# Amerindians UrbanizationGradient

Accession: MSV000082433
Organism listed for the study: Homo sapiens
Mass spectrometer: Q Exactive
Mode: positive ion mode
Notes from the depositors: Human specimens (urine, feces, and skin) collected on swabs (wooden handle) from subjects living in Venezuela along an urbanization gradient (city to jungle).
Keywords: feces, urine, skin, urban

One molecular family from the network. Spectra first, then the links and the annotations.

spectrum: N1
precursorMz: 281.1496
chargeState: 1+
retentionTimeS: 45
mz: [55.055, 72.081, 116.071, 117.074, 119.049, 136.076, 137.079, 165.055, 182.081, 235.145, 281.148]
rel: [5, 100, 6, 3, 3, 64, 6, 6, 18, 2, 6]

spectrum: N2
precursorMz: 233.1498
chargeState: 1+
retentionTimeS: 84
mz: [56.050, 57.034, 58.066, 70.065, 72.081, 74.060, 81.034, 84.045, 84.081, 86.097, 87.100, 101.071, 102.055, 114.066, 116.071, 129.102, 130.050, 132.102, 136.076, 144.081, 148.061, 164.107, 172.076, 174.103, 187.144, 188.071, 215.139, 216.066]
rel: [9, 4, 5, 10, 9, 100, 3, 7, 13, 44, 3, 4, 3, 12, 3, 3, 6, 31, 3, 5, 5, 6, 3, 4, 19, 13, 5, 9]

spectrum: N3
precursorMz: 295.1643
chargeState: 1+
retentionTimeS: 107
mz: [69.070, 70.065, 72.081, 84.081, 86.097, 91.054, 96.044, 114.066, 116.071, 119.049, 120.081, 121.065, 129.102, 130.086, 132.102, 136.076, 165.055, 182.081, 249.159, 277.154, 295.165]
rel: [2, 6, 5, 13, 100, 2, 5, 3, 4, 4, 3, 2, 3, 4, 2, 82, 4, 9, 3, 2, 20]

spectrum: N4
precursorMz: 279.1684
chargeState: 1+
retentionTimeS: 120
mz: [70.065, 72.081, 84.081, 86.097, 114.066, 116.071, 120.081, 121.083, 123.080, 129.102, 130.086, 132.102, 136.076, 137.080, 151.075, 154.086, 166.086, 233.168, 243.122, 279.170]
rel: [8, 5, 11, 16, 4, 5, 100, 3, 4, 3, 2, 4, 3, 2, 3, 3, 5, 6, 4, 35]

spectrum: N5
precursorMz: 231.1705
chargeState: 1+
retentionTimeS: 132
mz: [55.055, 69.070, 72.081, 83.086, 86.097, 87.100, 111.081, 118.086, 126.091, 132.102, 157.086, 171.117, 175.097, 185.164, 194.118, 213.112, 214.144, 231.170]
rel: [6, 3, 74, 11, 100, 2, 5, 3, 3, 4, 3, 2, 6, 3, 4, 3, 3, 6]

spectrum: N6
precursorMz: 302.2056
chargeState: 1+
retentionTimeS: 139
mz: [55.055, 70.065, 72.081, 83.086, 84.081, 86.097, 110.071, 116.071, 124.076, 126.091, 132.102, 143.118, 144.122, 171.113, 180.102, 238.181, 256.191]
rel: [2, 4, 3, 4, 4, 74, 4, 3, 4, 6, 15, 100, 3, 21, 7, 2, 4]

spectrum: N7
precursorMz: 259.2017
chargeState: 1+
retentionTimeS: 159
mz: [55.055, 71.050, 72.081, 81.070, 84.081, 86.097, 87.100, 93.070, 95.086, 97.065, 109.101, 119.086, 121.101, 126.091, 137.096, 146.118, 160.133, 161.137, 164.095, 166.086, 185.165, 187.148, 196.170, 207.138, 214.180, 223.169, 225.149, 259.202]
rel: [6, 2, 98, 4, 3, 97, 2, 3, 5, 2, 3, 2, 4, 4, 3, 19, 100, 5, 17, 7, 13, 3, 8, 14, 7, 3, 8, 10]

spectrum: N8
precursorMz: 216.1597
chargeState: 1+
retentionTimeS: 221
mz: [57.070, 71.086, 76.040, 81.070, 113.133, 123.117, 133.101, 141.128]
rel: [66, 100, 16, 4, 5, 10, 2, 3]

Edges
N3 vs N1: delta m/z 14.015, +CH2
N3 vs N5: delta m/z 63.994, +C4O
N3 vs N4: delta m/z 15.996, +O
N3 vs N2: delta m/z 62.015, +C5H2
N6 vs N5: delta m/z 71.035, +C3H5NO
N5 vs N8: delta m/z 15.011, +HN
N7 vs N5: delta m/z 28.031, +C2H4

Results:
N1: Characteristic ions: 136.076 tyrosine immonium, 72.081 valine immonium. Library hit: Val-Tyr; C14H20N2O4; [M+H]+; CC(C)C(N)C(=O)NC(Cc1ccc(O)cc1)C(=O)O.
N3: [M+H]+ of C15H22N2O4: H-Leu-Tyr-OH, CC(C)CC(N)C(=O)NC(Cc1ccc(O)cc1)C(=O)O, or an isomer much like it.
N5: Main product ions: 132.102 C6H14NO2+, 111.081 C7H11O+, 86.097 C5H12N+, 83.086 C6H11+, 72.081 C4H10N+, 55.055 C4H7+. Ion formula C11H23N2O3+; adduct and structure open. Likely class: Carboxylic acids and derivatives. Confidence 1.00.
N4: Diagnostic: 120.081 phenylalanine immonium, 86.097 leucine/isoleucine immonium. Level 3: C15H22N2O3 | [M+H]+ | H-Phe-Leu-OH or isomer | CC(C)CC(NC(=O)C(N)Cc1ccccc1)C(=O)O Ambiguous: Phenylalanylisoleucine (CCC(C)C(NC(=O)C(N)Cc1ccccc1)C(=O)O) fits too.
N2: Ion formula C10H21N2O4+; adduct and structure open. Likely class: Carboxylic acids and derivatives.
N6: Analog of ValylIsoleucine (CCC(C)C(NC(=O)C(N)C(C)C)C(=O)O); mass difference +71.0371, +C3H5NO. 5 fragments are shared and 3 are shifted. Ion C14H28N3O4+, neutral C14H27N3O4. The link is tentative.
N8: C11H22NO3+; most likely C11H21NO3 as [M+H]+. No structure assigned.
N7: C13H27N2O3+; most likely C13H26N2O3 as [M+H]+. No structure assigned. Likely class: Carboxylic acids and derivatives.
